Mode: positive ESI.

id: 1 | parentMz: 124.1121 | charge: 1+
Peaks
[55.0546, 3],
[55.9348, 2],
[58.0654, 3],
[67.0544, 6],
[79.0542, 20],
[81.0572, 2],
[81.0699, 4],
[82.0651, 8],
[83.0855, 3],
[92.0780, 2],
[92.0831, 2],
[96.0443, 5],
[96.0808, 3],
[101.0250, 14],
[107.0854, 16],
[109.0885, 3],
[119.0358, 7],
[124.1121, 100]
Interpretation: The ion is C8H14N+. Estimated probability 0.99. Retention 583 s.
Peaks:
55.0546 C4H7+ (loss of C4H7N)
58.0654 C3H8N+ (loss of C5H6)
67.0544 C5H7+ (loss of C3H7N)
79.0542 C6H7+ (loss of C2H7N)
81.0699 C6H9+ (loss of C2H5N)
82.0651 C5H8N+ (loss of C3H6)
83.0855 C6H11+ (loss of C2H3N)
96.0808 C6H10N+ (loss of C2H4)
107.0854 C8H11+ (loss of NH3)
124.1121 C8H14N+ precursor

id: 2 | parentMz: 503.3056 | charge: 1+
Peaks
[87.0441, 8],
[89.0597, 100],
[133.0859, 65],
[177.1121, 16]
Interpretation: undecaethylene glycol, C22H46O12, [M+H]+, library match (level 2). SMILES C(COCCOCCOCCOCCOCCOCCOCCOCCOCCO)OCCO Stereochemistry is not determined. Belongs to Organic oxygen compounds > Organooxygen compounds. Retention 584 s.
Peaks:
87.0441 C4H7O2+
89.0597 C4H9O2+ (*CCOCCO)
133.0859 C6H13O3+ (*CCOCCOCCO)
177.1121 C8H17O4+ (*CCOCCOCCOCCO)

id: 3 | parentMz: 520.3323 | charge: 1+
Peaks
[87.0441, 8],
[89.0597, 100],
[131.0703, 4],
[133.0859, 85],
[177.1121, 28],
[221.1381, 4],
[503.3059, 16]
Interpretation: Neutral formula C22H46O12 ([M+NH4]+); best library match undecaethylene glycol, SMILES OCCOCCOCCOCCOCCOCCOCCOCCOCCOCCOCCO. No standard was run, so an isomer is possible. Belongs to Organic oxygen compounds > Organooxygen compounds. Retention 584 s.
Peaks:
87.0441 C4H7O2+
89.0597 C4H9O2+ (*CCOCCO)
131.0703 C6H11O3+
133.0859 C6H13O3+ (*CCOCCOCCO)
177.1121 C8H17O4+ (*CCOCCOCCOCCO)
221.1381 C10H21O5+ (*CCOCCOCCOCCOCCO)
503.3059 C22H47O12+ (loss of NH3)

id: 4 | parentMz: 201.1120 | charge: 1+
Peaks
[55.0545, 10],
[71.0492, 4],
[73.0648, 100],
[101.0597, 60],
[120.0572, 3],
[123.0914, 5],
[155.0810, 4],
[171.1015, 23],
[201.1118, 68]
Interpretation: The ion is C10H17O4+. Estimated probability 1.00. Retention 590 s.
Peaks:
55.0545 C4H7+
73.0648 C4H9O+
101.0597 C5H9O2+
171.1015 C9H15O3+ (loss of CH2O)
201.1118 C10H17O4+ precursor

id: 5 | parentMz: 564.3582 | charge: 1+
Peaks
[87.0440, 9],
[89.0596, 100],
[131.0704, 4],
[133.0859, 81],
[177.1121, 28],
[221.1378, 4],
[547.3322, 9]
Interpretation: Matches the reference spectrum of dodecaethylene glycol. Formula C24H50O13, ion [M+NH4]+, structure O(CCOCCO)CCOCCOCCOCCOCCOCCOCCOCCOCCOCCO. Isomers are not excluded. Compound class: Organic oxygen compounds > Organooxygen compounds. Retention 594 s.
Peaks:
87.0440 C4H7O2+
89.0596 C4H9O2+ (*CCOCCO)
131.0704 C6H11O3+
133.0859 C6H13O3+ (*CCOCCOCCO)
177.1121 C8H17O4+ (*CCOCCOCCOCCO)
221.1378 C10H21O5+ (*CCOCCOCCOCCOCCO)
547.3322 C24H51O13+ (loss of NH3)

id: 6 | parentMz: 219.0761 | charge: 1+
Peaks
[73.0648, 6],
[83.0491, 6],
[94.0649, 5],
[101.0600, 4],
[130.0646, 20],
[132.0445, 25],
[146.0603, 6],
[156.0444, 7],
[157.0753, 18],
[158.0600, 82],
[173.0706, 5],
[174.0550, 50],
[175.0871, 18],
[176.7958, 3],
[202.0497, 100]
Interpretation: Ion C11H11N2O3+, likely [M+H]+ of C11H10N2O3; structure open. Estimated probability 0.91. Retention 596 s.
Candidates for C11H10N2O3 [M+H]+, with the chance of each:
2-amino-3-(2-oxoindol-3-yl)propanoic acid, NC(CC1=c2ccccc2=NC1=O)C(=O)O (0.15)
2-amino-2-(4-oxo-1H-quinolin-3-yl)acetic acid, NC(C(=O)O)c1c[nH]c2ccccc2c1=O (0.05)
2-amino-3-(1H-indol-3-yl)-3-oxopropanoic acid, NC(C(=O)O)C(=O)c1c[nH]c2ccccc12 (0.04)
something else (0.76)
Peaks:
83.0491 C5H7O+
94.0649 C6H8N+
130.0646 C9H8N+ (loss of C2H3NO3)
132.0445 C8H6NO+ (loss of C3H5NO2)
146.0603 C9H8NO+ (loss of C2H3NO2)
156.0444 C10H6NO+ (loss of CH5NO2)
157.0753 C10H9N2+ (loss of CH2O3)
158.0600 C10H8NO+ (loss of CH3NO2)
173.0706 C10H9N2O+ (loss of CH2O2)
174.0550 C10H8NO2+ (loss of CH3NO)
175.0871 C10H11N2O+ (loss of CO2)
202.0497 C11H8NO3+ (loss of NH3)

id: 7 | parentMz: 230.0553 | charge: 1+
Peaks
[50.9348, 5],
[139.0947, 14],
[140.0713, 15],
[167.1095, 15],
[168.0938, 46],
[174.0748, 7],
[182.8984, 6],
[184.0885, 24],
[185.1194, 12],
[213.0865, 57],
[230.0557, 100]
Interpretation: No confident match or formula. Retention 597 s.

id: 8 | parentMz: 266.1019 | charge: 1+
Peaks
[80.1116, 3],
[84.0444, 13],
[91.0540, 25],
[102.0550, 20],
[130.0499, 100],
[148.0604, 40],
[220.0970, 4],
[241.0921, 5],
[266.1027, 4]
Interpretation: [M+H]+, C13H15NO5, O=C(O)CCC(NC(=O)Cc1ccccc1)C(=O)O, N-Phenylacetylglutamic acid [level 2] No standard was run, so an isomer is possible. Belongs to Organic acids and derivatives / Carboxylic acids and derivatives. Retention 600 s.
Peaks:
84.0444 C4H6NO+
91.0540 C7H7+ benzyl/tropylium
102.0550 C4H8NO2+
130.0499 C5H8NO3+
148.0604 C5H10NO4+ (*NC(CCC(=O)O)C(=O)O)
220.0970 C12H14NO3+ (loss of CH2O2)
266.1027 C13H16NO5+ precursor

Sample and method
Species: Homo sapiens
Sample metadata: material: cord serum; method: LC-MS/MS positive, data-dependent MS2 setting IE1
Project: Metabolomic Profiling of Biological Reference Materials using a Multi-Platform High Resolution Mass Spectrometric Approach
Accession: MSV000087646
